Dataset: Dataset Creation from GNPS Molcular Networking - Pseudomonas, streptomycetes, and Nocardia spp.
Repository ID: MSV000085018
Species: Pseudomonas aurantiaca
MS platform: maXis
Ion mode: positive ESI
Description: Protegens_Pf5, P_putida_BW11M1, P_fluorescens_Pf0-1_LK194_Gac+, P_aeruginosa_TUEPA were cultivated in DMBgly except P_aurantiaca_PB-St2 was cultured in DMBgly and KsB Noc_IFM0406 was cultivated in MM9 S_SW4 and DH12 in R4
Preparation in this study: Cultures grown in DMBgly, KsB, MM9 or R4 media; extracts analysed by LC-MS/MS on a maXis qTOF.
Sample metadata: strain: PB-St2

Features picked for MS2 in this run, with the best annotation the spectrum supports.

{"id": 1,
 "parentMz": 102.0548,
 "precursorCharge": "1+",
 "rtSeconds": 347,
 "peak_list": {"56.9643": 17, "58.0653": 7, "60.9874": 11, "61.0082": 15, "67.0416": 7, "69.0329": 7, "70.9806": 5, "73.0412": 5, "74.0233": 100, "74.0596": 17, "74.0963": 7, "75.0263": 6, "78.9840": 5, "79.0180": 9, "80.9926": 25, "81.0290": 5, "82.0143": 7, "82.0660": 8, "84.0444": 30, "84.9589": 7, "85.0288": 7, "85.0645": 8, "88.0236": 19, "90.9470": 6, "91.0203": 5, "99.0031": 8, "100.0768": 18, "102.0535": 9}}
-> C4H8NO2+; most likely C4H7NO2 as [M+H]+. No structure assigned. Estimated probability 0.91.
Assigned peaks: m/z 58.0653 C3H8N+ (loss of CO2); m/z 74.0233 C2H4NO2+ (loss of C2H4); m/z 74.0596 C3H8NO+ (loss of CO); m/z 84.0444 C4H6NO+ (loss of H2O); m/z 85.0288 C4H5O2+ (loss of NH3)
Possible structures (probability): 0.05 Homoserine lactone, NC1CCOC1=O as [M+H]+; 0.05 Homoserine, NC(CCO)C(=O)O as [M+H-H2O]+; 0.90 other

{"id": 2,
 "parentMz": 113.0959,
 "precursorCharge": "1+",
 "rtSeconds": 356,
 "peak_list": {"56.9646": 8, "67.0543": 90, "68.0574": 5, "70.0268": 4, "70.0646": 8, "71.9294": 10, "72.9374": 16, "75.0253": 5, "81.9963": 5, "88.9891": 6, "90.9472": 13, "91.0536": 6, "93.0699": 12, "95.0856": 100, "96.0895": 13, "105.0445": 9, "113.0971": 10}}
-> C7H13O+; most likely C7H12O as [M+H]+. No structure assigned. Estimated probability 0.95.
Assigned peaks: m/z 67.0543 C5H7+ (loss of C2H6O); m/z 95.0856 C7H11+ (loss of H2O); m/z 113.0971 C7H13O+ precursor

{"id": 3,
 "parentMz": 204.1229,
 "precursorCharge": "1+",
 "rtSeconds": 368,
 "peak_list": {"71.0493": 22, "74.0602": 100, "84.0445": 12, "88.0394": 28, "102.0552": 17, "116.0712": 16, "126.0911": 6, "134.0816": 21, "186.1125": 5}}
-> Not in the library, but it fragments like 2 -(Butylamido)-4-hydroxybutanoic acid (CCCC(=O)NC(CCO)C(=O)O) offset by +14.0157 = +CH2. So [M+H]+ of C9H17NO4. The scaffold is a hypothesis.
Assigned peaks: m/z 71.0493 C4H7O+; m/z 74.0602 C3H8NO+; m/z 84.0445 C4H6NO+; m/z 88.0394 C3H6NO2+; m/z 102.0552 C4H8NO2+; m/z 116.0712 C5H10NO2+ (loss of C4H8O2); m/z 126.0911 C7H12NO+ (loss of C2H6O3); m/z 134.0816 C5H12NO3+ (loss of C4H6O); m/z 186.1125 C9H16NO3+ (loss of H2O)

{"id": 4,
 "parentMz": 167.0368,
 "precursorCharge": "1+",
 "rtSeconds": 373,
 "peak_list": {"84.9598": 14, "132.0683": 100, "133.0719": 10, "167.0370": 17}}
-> C8H8ClN2+; most likely C8H7ClN2 as [M+H]+. No structure assigned. Estimated probability 0.96.
Assigned peaks: m/z 132.0683 C8H8N2+•; m/z 167.0370 C8H8ClN2+ precursor

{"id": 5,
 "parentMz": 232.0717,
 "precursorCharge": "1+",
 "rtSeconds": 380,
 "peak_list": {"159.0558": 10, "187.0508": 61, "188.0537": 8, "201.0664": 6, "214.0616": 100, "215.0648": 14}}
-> Formula only (level 4): C11H9N3O3, [M+H]+.
Assigned peaks: m/z 159.0558 C9H7N2O+ (loss of C2H3NO2); m/z 187.0508 C10H7N2O2+ (loss of CH3NO); m/z 214.0616 C11H8N3O2+ (loss of H2O)

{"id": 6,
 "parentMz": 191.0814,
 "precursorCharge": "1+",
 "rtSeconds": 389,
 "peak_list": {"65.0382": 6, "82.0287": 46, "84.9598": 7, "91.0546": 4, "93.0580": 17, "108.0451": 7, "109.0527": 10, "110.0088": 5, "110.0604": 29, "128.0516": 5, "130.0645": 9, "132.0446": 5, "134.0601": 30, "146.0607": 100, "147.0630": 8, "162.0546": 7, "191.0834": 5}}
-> C10H11N2O2+; most likely C10H10N2O2 as [M+H]+. No structure assigned. Estimated probability 0.78.
Assigned peaks: m/z 65.0382 C5H5+; m/z 82.0287 C4H4NO+; m/z 91.0546 C7H7+; m/z 93.0580 C6H7N+•; m/z 108.0451 C6H6NO+ (loss of C4H5NO); m/z 110.0604 C6H8NO+ (loss of C4H3NO); m/z 130.0645 C9H8N+ (loss of CH3NO2); m/z 132.0446 C8H6NO+ (loss of C2H5NO); m/z 134.0601 C8H8NO+ (loss of C2H3NO); m/z 146.0607 C9H8NO+ (loss of CH3NO); m/z 162.0546 C9H8NO2+ (loss of CH3N); m/z 191.0834 C10H11N2O2+ precursor

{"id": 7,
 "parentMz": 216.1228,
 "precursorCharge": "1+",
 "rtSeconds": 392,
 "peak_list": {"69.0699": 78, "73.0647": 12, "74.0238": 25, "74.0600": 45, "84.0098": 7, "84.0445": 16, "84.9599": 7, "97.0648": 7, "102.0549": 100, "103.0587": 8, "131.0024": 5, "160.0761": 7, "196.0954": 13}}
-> C10H18NO4+; most likely C10H17NO4 as [M+H]+. No structure assigned. Likely class: Carboxylic acids and derivatives. Estimated probability 0.96.
Assigned peaks: m/z 69.0699 C5H9+; m/z 73.0647 C4H9O+; m/z 74.0238 C2H4NO2+; m/z 74.0600 C3H8NO+; m/z 84.0445 C4H6NO+; m/z 97.0648 C6H9O+; m/z 102.0549 C4H8NO2+
Possible structures for C10H17NO4 [M+H]+ (probability): 0.30 3-hydroxy-C6-homoserine lactone, CCCC(O)CC(=O)NC1CCOC1=O; 0.06 CCC(O)CCC(=O)NC1CCOC1=O (in silico); 0.64 other

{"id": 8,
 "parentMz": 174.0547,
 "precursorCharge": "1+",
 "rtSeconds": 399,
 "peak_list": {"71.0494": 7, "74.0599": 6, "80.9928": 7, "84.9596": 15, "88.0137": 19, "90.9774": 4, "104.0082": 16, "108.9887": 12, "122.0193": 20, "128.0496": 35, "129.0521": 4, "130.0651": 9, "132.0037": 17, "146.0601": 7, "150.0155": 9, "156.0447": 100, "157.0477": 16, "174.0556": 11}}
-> C10H8NO2+; most likely C10H7NO2 as [M+H]+. No structure assigned. Estimated probability 0.94.
Assigned peaks: m/z 128.0496 C9H6N+ (loss of CH2O2); m/z 130.0651 C9H8N+ (loss of CO2); m/z 146.0601 C9H8NO+ (loss of CO); m/z 156.0447 C10H6NO+ (loss of H2O); m/z 174.0556 C10H8NO2+ precursor
